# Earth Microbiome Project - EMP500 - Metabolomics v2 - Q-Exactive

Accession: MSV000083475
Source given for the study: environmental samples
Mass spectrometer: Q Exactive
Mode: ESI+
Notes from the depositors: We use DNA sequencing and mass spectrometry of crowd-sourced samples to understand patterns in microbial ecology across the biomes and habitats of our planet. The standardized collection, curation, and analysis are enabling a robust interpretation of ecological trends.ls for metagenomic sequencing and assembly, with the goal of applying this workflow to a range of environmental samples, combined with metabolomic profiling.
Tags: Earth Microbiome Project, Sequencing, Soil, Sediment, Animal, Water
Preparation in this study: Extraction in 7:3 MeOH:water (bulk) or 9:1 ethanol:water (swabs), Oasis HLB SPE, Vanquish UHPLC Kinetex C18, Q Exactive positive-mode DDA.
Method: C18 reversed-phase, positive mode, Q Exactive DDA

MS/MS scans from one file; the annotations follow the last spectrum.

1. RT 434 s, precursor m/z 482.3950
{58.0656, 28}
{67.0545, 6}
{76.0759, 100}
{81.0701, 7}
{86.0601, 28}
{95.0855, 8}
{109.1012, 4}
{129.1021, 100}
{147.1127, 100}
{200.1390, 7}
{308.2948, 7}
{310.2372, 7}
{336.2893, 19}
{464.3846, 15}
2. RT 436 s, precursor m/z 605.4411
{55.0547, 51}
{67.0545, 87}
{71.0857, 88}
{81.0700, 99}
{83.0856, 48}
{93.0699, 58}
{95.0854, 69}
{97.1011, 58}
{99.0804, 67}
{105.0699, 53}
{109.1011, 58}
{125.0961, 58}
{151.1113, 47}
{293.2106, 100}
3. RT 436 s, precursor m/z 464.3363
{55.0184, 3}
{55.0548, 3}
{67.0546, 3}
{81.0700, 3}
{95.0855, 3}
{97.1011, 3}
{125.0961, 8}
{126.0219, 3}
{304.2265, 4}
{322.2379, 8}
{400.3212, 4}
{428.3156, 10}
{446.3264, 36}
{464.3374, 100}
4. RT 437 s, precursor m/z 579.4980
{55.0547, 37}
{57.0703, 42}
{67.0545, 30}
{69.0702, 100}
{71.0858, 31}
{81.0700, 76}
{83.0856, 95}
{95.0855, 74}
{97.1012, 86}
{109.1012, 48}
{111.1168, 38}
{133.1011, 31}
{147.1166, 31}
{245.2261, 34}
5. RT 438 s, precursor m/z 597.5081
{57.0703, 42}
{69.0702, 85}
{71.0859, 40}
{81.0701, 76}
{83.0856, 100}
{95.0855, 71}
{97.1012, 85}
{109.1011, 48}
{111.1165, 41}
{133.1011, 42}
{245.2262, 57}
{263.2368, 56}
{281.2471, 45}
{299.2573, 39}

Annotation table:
1 (482.3950): Ion C27H52N3O4+; neutral C27H51N3O4, RDBE 4; structure open.
Annotated peaks: m/z 464.3846 C27H50N3O3+ loss of H2O; m/z 336.2893 C21H38NO2+ loss of C6H14N2O2; m/z 310.2372 C18H32NO3+ loss of C9H20N2O; m/z 308.2948 C20H38NO+ loss of C7H14N2O3; m/z 200.1390 C9H18N3O2+; m/z 147.1127 C6H15N2O2+; m/z 129.1021 C6H13N2O+; m/z 95.0855 C7H11+; m/z 86.0601 C4H8NO+; m/z 81.0701 C6H9+; m/z 76.0759 C3H10NO+; m/z 67.0545 C5H7+; m/z 58.0656 C3H8N+
2 (605.4411): Composition C36H61O7+; not identified further.
Annotated peaks: m/z 293.2106 C18H29O3+; m/z 151.1113 C10H15O+; m/z 125.0961 C8H13O+; m/z 109.1011 C8H13+; m/z 105.0699 C8H9+; m/z 99.0804 C6H11O+; m/z 97.1011 C7H13+; m/z 95.0854 C7H11+; m/z 93.0699 C7H9+; m/z 83.0856 C6H11+; m/z 81.0700 C6H9+; m/z 71.0857 C5H11+; m/z 67.0545 C5H7+; m/z 55.0547 C4H7+
3 (464.3363): C27H46NO5+; most likely C27H45NO5 as [M+H]+. No structure assigned.
Annotated peaks: m/z 464.3374 C27H46NO5+ precursor; m/z 446.3264 C27H44NO4+ loss of H2O; m/z 428.3156 C27H42NO3+ loss of 2 H2O; m/z 400.3212 C26H42NO2+ loss of CH2O2 + H2O; m/z 322.2379 C19H32NO3+ loss of C8H14O2; m/z 304.2265 C19H30NO2+ loss of C8H16O3; m/z 125.0961 C8H13O+; m/z 97.1011 C7H13+; m/z 95.0855 C7H11+; m/z 81.0700 C6H9+; m/z 67.0546 C5H7+; m/z 55.0548 C4H7+; m/z 55.0184 C3H3O+
4 (579.4980): Tentative composition C36H67O5+. Another ion of the same compound would help confirm this.
Annotated peaks: m/z 245.2261 C18H29+; m/z 147.1166 C11H15+; m/z 111.1168 C8H15+; m/z 109.1012 C8H13+; m/z 97.1012 C7H13+; m/z 95.0855 C7H11+; m/z 83.0856 C6H11+; m/z 81.0700 C6H9+; m/z 71.0858 C5H11+; m/z 69.0702 C5H9+; m/z 67.0545 C5H7+; m/z 57.0703 C4H9+; m/z 55.0547 C4H7+
5 (597.5081): Composition C36H69O6+; not identified further. Likely class: Fatty Acyls.
Annotated peaks: m/z 299.2573 C18H35O3+; m/z 281.2471 C18H33O2+; m/z 263.2368 C18H31O+; m/z 245.2262 C18H29+; m/z 111.1165 C8H15+; m/z 109.1011 C8H13+; m/z 97.1012 C7H13+; m/z 95.0855 C7H11+; m/z 83.0856 C6H11+; m/z 81.0701 C6H9+; m/z 71.0859 C5H11+; m/z 69.0702 C5H9+; m/z 57.0703 C4H9+
